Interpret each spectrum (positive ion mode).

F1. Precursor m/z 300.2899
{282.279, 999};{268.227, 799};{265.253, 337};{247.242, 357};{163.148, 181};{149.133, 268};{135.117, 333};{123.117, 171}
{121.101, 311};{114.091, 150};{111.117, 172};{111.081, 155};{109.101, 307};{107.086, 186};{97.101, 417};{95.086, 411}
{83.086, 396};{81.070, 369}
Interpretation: Composition C18H38NO2+; not identified further. Elutes at 607 s.
Assigned peaks: 81.070 = C6H9+ | 83.086 = C6H11+ | 95.086 = C7H11+ | 97.101 = C7H13+ | 107.086 = C8H11+ loss of C10H27NO2 | 109.101 = C8H13+ loss of C10H25NO2 | 111.081 = C7H11O+ loss of C11H27NO | 111.117 = C8H15+ loss of C10H23NO2 | 114.091 = C6H12NO+ loss of C12H26O | 121.101 = C9H13+ loss of C9H25NO2 | 123.117 = C9H15+ loss of C9H23NO2 | 135.117 = C10H15+ loss of C8H23NO2 | 149.133 = C11H17+ loss of C7H21NO2 | 163.148 = C12H19+ loss of C6H19NO2 | 247.242 = C18H31+ loss of 2 H2O + NH3 | 265.253 = C18H33O+ loss of H2O + NH3 | 282.279 = C18H36NO+ loss of H2O

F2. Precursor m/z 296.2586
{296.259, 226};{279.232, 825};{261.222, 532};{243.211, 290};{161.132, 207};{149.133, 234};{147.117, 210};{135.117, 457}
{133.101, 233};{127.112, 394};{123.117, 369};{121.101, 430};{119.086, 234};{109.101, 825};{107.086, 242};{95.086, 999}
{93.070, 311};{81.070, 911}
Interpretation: Composition C18H34NO2+; not identified further. Elutes at 607 s.
Assigned peaks: 81.070 = C6H9+ | 93.070 = C7H9+ | 95.086 = C7H11+ | 107.086 = C8H11+ loss of C10H23NO2 | 109.101 = C8H13+ loss of C10H21NO2 | 119.086 = C9H11+ loss of C9H23NO2 | 121.101 = C9H13+ loss of C9H21NO2 | 123.117 = C9H15+ loss of C9H19NO2 | 127.112 = C8H15O+ loss of C10H19NO | 133.101 = C10H13+ loss of C8H21NO2 | 135.117 = C10H15+ loss of C8H19NO2 | 147.117 = C11H15+ loss of C7H19NO2 | 149.133 = C11H17+ loss of C7H17NO2 | 161.132 = C12H17+ loss of C6H17NO2 | 243.211 = C18H27+ loss of 2 H2O + NH3 | 261.222 = C18H29O+ loss of H2O + NH3 | 279.232 = C18H31O2+ loss of NH3 | 296.259 = C18H34NO2+ (precursor)

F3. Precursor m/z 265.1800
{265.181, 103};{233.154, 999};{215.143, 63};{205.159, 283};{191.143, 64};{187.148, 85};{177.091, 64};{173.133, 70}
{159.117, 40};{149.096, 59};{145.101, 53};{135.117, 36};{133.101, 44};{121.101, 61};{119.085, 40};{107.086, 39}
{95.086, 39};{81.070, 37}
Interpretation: C16H25O3+; most likely C16H24O3 as [M+H]+. No structure assigned. Elutes at 608 s.
Assigned peaks: 119.085 = C9H11+ loss of C7H14O3 | 121.101 = C9H13+ loss of C7H12O3 | 133.101 = C10H13+ loss of C6H12O3 | 145.101 = C11H13+ loss of C5H12O3 | 149.096 = C10H13O+ loss of C6H12O2 | 159.117 = C12H15+ loss of C4H10O3 | 173.133 = C13H17+ loss of C3H8O3 | 177.091 = C11H13O2+ loss of C5H12O | 187.148 = C14H19+ loss of C2H6O3 | 191.143 = C13H19O+ loss of C3H6O2 | 205.159 = C14H21O+ loss of C2H4O2 | 215.143 = C15H19O+ loss of CH6O2 | 233.154 = C15H21O2+ loss of CH4O | 265.181 = C16H25O3+ (precursor)

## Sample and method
Source given for the study: Ocean Environmental Samples
Mass spectrometer: Q Exactive
This injection: method: Q Exactive
Title: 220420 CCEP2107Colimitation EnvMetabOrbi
Keywords: Ocean
